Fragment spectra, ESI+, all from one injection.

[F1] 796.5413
57.0710 : 496 = C4H9+
81.0710 : 57 = C6H9+
87.0451 : 270 = C4H7O2+
89.0607 : 999 = C4H9O2+
95.0865 : 70 = C7H11+
107.0862 : 42 = C8H11+
119.0863 : 47 = C9H11+
121.0655 : 161 = C8H9O+
131.0707 : 105 = C6H11O3+
133.0865 : 580
147.0811 : 123 = C10H11O+
149.0968 : 74 = C10H13O+
163.1124 : 53 = C11H15O+
165.0916 : 94 = C10H13O2+
175.0974 : 61 = C8H15O4+
177.1130 : 214 = C8H17O4+
233.1908 : 258 = C16H25O+
277.2172 : 306 = C18H29O2+
313.2747 : 98 = C19H37O3+
321.2440 : 51 = C20H33O3+
779.5218 : 43 = C40H75O14+ loss of NH3
796.5507 : 74 = precursor
Best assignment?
Ion C40H78NO14+, likely [M+NH4]+ of C40H74O14; structure open. Elutes at 10.3 min.
Candidates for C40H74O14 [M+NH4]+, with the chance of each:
  Triton X-100.13, CC(C)(C)CC(C)(C)c1ccc(OCCOCCOCCOCCOCCOCCOCCOCCOCCOCCOCCOCCOCCO)cc1 (0.48)
  CCCCCCCCc1ccc(OCCOCCOCCOCCOCCOCCOCCOCCOCCOCCOCCOCCOCCO)cc1 (0.15)
  other (0.37)

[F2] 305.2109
81.0709 : 268 = C6H9+
91.0550 : 161 = C7H7+
93.0708 : 227 = C7H9+
95.0864 : 207 = C7H11+
105.0707 : 297 = C8H9+
107.0864 : 279 = C8H11+ loss of C11H18O3
109.0656 : 184 = C7H9O+ loss of C12H20O2
109.1020 : 178
111.0812 : 189
119.0863 : 440 = C9H11+ loss of C10H18O3
121.1019 : 239
123.0811 : 196
131.0862 : 188 = C10H11+ loss of C9H18O3
133.1018 : 280
135.0811 : 224 = C9H11O+ loss of C10H18O2
145.1017 : 226 = C11H13+ loss of C8H16O3
149.0968 : 236 = C10H13O+ loss of C9H16O2
161.0968 : 426 = C11H13O+ loss of C8H16O2
163.1124 : 198 = C11H15O+ loss of C8H14O2
245.1910 : 257 = C17H25O+ loss of C2H4O2
273.1857 : 999
305.2127 : 409 = precursor
Which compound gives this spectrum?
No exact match. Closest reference: Eremofortin B, CC(C)=C1CC2(C)C(=CC1=O)C1OC1C(O)C2C ([M+H]+ 249.1485), shifted by +56.0626 (+C4H8). That gives C19H28O3 ([M+H]+). The link is tentative. Elutes at 10.1 min.

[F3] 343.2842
55.0553 : 261 = C4H7+
57.0710 : 312 = C4H9+
67.0553 : 490 = C5H7+
69.0710 : 629 = C5H9+
71.0866 : 258 = C5H11+
79.0553 : 266 = C6H7+
81.0709 : 833 = C6H9+
83.0865 : 583 = C6H11+
93.0708 : 431 = C7H9+
95.0864 : 897 = C7H11+
97.0657 : 346 = C6H9O+
97.1021 : 535 = C7H13+
107.0863 : 498 = C8H11+
109.1020 : 551 = C8H13+
121.1019 : 999
123.1175 : 232
125.0968 : 211
135.1174 : 766
149.1330 : 357 = C11H17+ loss of C9H22O4
233.2271 : 615 = C17H29+ loss of C3H10O4
251.2377 : 518 = C17H31O+ loss of C3H8O3
325.2746 : 369 = C20H37O3+ loss of H2O
Annotation?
[M+H]+ of MG 17:1, C20H38O4. Elutes at 10.0 min.

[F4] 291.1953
57.0710 : 331
67.0553 : 324 = C5H7+
69.0710 : 287 = C5H9+
79.0553 : 283 = C6H7+
81.0709 : 433 = C6H9+
85.0658 : 402 = C5H9O+
93.0708 : 542 = C7H9+ loss of C11H18O3
95.0864 : 436 = C7H11+ loss of C11H16O3
105.0709 : 353 = C8H9+ loss of C10H18O3
107.0863 : 473 = C8H11+ loss of C10H16O3
109.1021 : 447 = C8H13+ loss of C10H14O3
119.0863 : 497 = C9H11+ loss of C9H16O3
121.1019 : 543
123.0811 : 450
133.1018 : 397
135.0811 : 277 = C9H11O+ loss of C9H16O2
137.0967 : 372
145.1017 : 275 = C11H13+ loss of C7H14O3
149.0967 : 276 = C10H13O+ loss of C8H14O2
245.1912 : 296
273.1859 : 782 = C18H25O2+ loss of H2O
291.1967 : 999 = precursor
What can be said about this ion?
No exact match. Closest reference: FA 18:3;O2 ([M+H-H2O]+ 293.2111), shifted by -2.0157 (-H2). Ion formula C18H27O3+. Treat the relationship as a lead only. Elutes at 10.1 min.

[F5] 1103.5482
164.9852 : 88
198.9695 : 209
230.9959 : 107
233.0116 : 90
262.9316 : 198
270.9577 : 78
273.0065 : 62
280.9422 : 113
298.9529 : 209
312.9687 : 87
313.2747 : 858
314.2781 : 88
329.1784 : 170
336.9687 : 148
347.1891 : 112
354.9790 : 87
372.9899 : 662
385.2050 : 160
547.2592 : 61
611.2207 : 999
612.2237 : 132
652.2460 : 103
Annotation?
Not annotated. Elutes at 10.2 min.

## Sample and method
Source given for the study: environmental samples
Extract: PPL solid-phase extraction
Material: algae extract
Method: laboratory 12
Dataset: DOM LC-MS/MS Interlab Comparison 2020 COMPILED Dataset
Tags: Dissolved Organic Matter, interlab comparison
